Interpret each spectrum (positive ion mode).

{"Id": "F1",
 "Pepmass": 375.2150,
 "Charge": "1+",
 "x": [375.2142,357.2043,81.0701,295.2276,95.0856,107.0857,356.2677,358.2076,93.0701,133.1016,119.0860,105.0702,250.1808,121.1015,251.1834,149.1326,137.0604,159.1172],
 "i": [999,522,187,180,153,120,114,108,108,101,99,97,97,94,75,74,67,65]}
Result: Ion C20H32NaO5+, likely [M+Na]+ of C20H32O5; structure open. Confidence 1.00. Retention 4.2 min.
Peak formulas, by exact mass: 81.0701 = C6H9+; 93.0701 = C7H9+; 95.0856 = C7H11+; 105.0702 = C8H9+; 107.0857 = C8H11+; 119.0860 = C9H11+; 121.1015 = C9H13+; 133.1016 = C10H13+; 137.0604 = C8H9O2+; 149.1326 = C11H17+; 159.1172 = C12H15+; 295.2276 = C18H31O3+ loss of C2HNaO2; 357.2043 = C20H30NaO4+ loss of H2O; 375.2142 = C20H32NaO5+ precursor
Structure candidates for C20H32O5 [M+Na]+, most likely first: Thromboxane A2, CCCCCC(O)C=CC1OC2CC(O2)C1CC=CCCCC(=O)O 0.17; 15-keto Prostaglandin E1, CCCCCC(=O)C=CC1C(O)CC(=O)C1CCCCCCC(=O)O 0.03; not listed 0.80

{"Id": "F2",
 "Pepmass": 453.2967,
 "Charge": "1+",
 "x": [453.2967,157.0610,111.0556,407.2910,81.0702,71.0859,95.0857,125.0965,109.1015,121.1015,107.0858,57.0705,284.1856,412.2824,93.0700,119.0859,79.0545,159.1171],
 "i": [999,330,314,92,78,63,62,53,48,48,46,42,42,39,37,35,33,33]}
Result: The ion is C24H41N2O6+. Confidence 0.92. Retention 4.2 min.
Peak formulas, by exact mass: 57.0705 = C4H9+; 71.0859 = C5H11+; 79.0545 = C6H7+; 81.0702 = C6H9+; 93.0700 = C7H9+; 95.0857 = C7H11+; 107.0858 = C8H11+; 109.1015 = C8H13+; 111.0556 = C5H7N2O+; 119.0859 = C9H11+; 121.1015 = C9H13+; 125.0965 = C8H13O+; 157.0610 = C6H9N2O3+; 159.1171 = C12H15+; 284.1856 = C15H26NO4+; 407.2910 = C23H39N2O4+ loss of CH2O2; 412.2824 = C23H40O6+•; 453.2967 = C24H41N2O6+ precursor

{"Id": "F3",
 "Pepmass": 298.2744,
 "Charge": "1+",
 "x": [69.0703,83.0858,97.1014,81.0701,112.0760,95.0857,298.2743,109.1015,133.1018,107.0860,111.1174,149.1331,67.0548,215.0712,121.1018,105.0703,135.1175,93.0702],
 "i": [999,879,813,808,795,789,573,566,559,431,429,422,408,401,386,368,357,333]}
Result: The ion is C18H36NO2+. Confidence 1.00. Retention 4.2 min.
Peak formulas, by exact mass: 67.0548 = C5H7+; 69.0703 = C5H9+; 81.0701 = C6H9+; 83.0858 = C6H11+; 93.0702 = C7H9+; 95.0857 = C7H11+; 97.1014 = C7H13+; 105.0703 = C8H9+; 107.0860 = C8H11+; 109.1015 = C8H13+; 111.1174 = C8H15+; 112.0760 = C6H10NO+; 121.1018 = C9H13+; 133.1018 = C10H13+; 135.1175 = C10H15+; 149.1331 = C11H17+; 298.2743 = C18H36NO2+ precursor

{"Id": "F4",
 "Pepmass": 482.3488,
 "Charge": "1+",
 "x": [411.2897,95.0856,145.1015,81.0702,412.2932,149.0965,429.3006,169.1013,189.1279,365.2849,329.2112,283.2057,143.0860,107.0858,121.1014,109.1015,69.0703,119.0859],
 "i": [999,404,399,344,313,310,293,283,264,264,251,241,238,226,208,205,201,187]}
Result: Ion C27H48NO6+, likely [M+NH4]+ of C27H44O6; structure open. Class: Steroids and steroid derivatives. Confidence 0.96. Retention 4.2 min.
Peak formulas, by exact mass: 69.0703 = C5H9+; 81.0702 = C6H9+; 95.0856 = C7H11+; 107.0858 = C8H11+; 109.1015 = C8H13+; 119.0859 = C9H11+; 121.1014 = C9H13+; 143.0860 = C11H11+; 145.1015 = C11H13+; 149.0965 = C10H13O+; 169.1013 = C13H13+; 189.1279 = C13H17O+; 365.2849 = C26H37O+; 411.2897 = C27H39O3+ loss of H9NO3; 429.3006 = C27H41O4+ loss of 2 H2O + NH3

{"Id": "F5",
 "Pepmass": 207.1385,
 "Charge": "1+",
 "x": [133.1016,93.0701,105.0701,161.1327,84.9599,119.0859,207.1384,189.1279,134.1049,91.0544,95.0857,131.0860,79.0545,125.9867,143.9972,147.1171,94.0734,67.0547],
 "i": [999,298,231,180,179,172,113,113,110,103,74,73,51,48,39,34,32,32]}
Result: The ion is C13H19O2+. Confidence 1.00. Retention 4.3 min.
Peak formulas, by exact mass: 79.0545 = C6H7+; 91.0544 = C7H7+; 93.0701 = C7H9+; 95.0857 = C7H11+; 105.0701 = C8H9+; 119.0859 = C9H11+ loss of C4H8O2; 131.0860 = C10H11+ loss of C3H8O2; 133.1016 = C10H13+ loss of C3H6O2; 161.1327 = C12H17+ loss of CH2O2; 189.1279 = C13H17O+ loss of H2O; 207.1384 = C13H19O2+ precursor

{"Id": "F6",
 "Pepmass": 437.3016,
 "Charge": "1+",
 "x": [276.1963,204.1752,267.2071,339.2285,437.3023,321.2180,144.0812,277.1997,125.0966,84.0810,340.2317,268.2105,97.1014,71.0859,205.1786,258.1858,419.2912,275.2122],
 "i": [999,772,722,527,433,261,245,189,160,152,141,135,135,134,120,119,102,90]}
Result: Ion formula probably C24H41N2O5+. Confidence 0.64. Retention 4.3 min.
Peak formulas, by exact mass: 71.0859 = C5H11+; 84.0810 = C5H10N+; 97.1014 = C7H13+; 125.0966 = C8H13O+; 144.0812 = C10H10N+; 204.1752 = C14H22N+; 258.1858 = C17H24NO+; 267.2071 = C15H27N2O2+; 275.2122 = C17H27N2O+; 276.1963 = C17H26NO2+; 321.2180 = C18H29N2O3+; 339.2285 = C18H31N2O4+ loss of C6H10O; 419.2912 = C24H39N2O4+ loss of H2O; 437.3023 = C24H41N2O5+ precursor

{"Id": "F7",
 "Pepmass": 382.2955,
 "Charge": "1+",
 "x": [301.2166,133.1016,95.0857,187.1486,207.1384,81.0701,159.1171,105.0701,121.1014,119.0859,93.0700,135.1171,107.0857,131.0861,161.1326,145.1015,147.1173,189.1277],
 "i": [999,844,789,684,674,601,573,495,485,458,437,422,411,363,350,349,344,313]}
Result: Ion formula probably C22H40NO4+. Confidence 0.80. Retention 4.3 min.
Peak formulas, by exact mass: 81.0701 = C6H9+; 93.0700 = C7H9+; 95.0857 = C7H11+; 105.0701 = C8H9+; 107.0857 = C8H11+; 119.0859 = C9H11+; 121.1014 = C9H13+; 131.0861 = C10H11+; 133.1016 = C10H13+; 135.1171 = C10H15+; 145.1015 = C11H13+; 147.1173 = C11H15+; 159.1171 = C12H15+; 161.1326 = C12H17+; 187.1486 = C14H19+; 189.1277 = C13H17O+; 207.1384 = C13H19O2+; 301.2166 = C20H29O2+ loss of C2H11NO2

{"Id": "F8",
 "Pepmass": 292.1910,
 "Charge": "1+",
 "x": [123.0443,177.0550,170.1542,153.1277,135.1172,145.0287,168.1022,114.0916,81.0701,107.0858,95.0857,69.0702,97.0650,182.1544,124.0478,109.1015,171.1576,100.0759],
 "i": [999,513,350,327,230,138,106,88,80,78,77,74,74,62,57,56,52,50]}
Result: The ion is C17H26NO3+. Confidence 1.00. Retention 4.4 min.
Peak formulas, by exact mass: 69.0702 = C5H9+; 81.0701 = C6H9+; 95.0857 = C7H11+; 97.0650 = C6H9O+; 100.0759 = C5H10NO+; 107.0858 = C8H11+; 109.1015 = C8H13+; 114.0916 = C6H12NO+; 123.0443 = C7H7O2+; 135.1172 = C10H15+; 145.0287 = C9H5O2+; 153.1277 = C10H17O+; 168.1022 = C9H14NO2+; 170.1542 = C10H20NO+; 177.0550 = C10H9O3+; 182.1544 = C11H20NO+

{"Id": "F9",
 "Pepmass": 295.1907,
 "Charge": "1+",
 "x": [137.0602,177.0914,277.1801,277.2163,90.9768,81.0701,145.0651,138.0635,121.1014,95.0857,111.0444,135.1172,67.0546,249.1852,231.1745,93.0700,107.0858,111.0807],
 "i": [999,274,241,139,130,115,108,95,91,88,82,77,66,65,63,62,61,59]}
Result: The ion is C17H27O4+. Confidence 1.00. Retention 4.4 min.
Peak formulas, by exact mass: 67.0546 = C5H7+; 81.0701 = C6H9+; 93.0700 = C7H9+; 95.0857 = C7H11+; 107.0858 = C8H11+; 111.0444 = C6H7O2+; 111.0807 = C7H11O+; 121.1014 = C9H13+; 135.1172 = C10H15+; 137.0602 = C8H9O2+; 145.0651 = C10H9O+; 177.0914 = C11H13O2+; 231.1745 = C16H23O+ loss of CH2O2 + H2O; 249.1852 = C16H25O2+ loss of CH2O2; 277.1801 = C17H25O3+ loss of H2O

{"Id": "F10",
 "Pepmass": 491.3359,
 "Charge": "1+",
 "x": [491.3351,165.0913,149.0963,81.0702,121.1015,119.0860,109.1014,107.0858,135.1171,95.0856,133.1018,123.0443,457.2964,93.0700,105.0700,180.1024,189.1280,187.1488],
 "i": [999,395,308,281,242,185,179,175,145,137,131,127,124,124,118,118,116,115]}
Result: Ion formula probably C29H47O6+. This ion alone may not settle the call. Confidence 0.70. Retention 4.4 min.
Peak formulas, by exact mass: 81.0702 = C6H9+; 93.0700 = C7H9+; 95.0856 = C7H11+; 105.0700 = C8H9+; 107.0858 = C8H11+; 109.1014 = C8H13+; 119.0860 = C9H11+; 121.1015 = C9H13+; 123.0443 = C7H7O2+; 133.1018 = C10H13+; 135.1171 = C10H15+; 149.0963 = C10H13O+; 165.0913 = C10H13O2+; 187.1488 = C14H19+; 189.1280 = C13H17O+; 457.2964 = C28H41O5+ loss of CH6O; 491.3351 = C29H47O6+ precursor

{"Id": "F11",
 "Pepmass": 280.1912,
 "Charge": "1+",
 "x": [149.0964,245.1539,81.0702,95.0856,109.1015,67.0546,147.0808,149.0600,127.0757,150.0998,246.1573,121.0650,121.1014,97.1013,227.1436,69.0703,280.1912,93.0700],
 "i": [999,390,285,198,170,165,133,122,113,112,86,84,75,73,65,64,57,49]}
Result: The ion is C16H26NO3+. Confidence 1.00. Retention 4.4 min.
Peak formulas, by exact mass: 67.0546 = C5H7+; 69.0703 = C5H9+; 81.0702 = C6H9+; 93.0700 = C7H9+; 95.0856 = C7H11+; 97.1013 = C7H13+; 109.1015 = C8H13+; 121.0650 = C8H9O+; 121.1014 = C9H13+; 127.0757 = C7H11O2+; 147.0808 = C10H11O+; 149.0600 = C9H9O2+; 149.0964 = C10H13O+; 227.1436 = C16H19O+ loss of 2 H2O + NH3; 245.1539 = C16H21O2+ loss of H2O + NH3; 280.1912 = C16H26NO3+ precursor

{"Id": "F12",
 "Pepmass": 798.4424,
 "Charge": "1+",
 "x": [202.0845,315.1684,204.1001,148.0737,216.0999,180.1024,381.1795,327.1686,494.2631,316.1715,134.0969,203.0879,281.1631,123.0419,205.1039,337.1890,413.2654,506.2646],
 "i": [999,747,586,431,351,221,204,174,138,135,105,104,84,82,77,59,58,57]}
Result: No annotation. Retention 4.4 min.

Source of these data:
Organism or sample type: Homo sapiens
MS platform: Q Exactive
Run details: treatment: vegan diet; method: Q Exactive, C18 reverse phase, positive mode; extract: methanol-water (1:1); material form: lyophilized; material: feces
Project: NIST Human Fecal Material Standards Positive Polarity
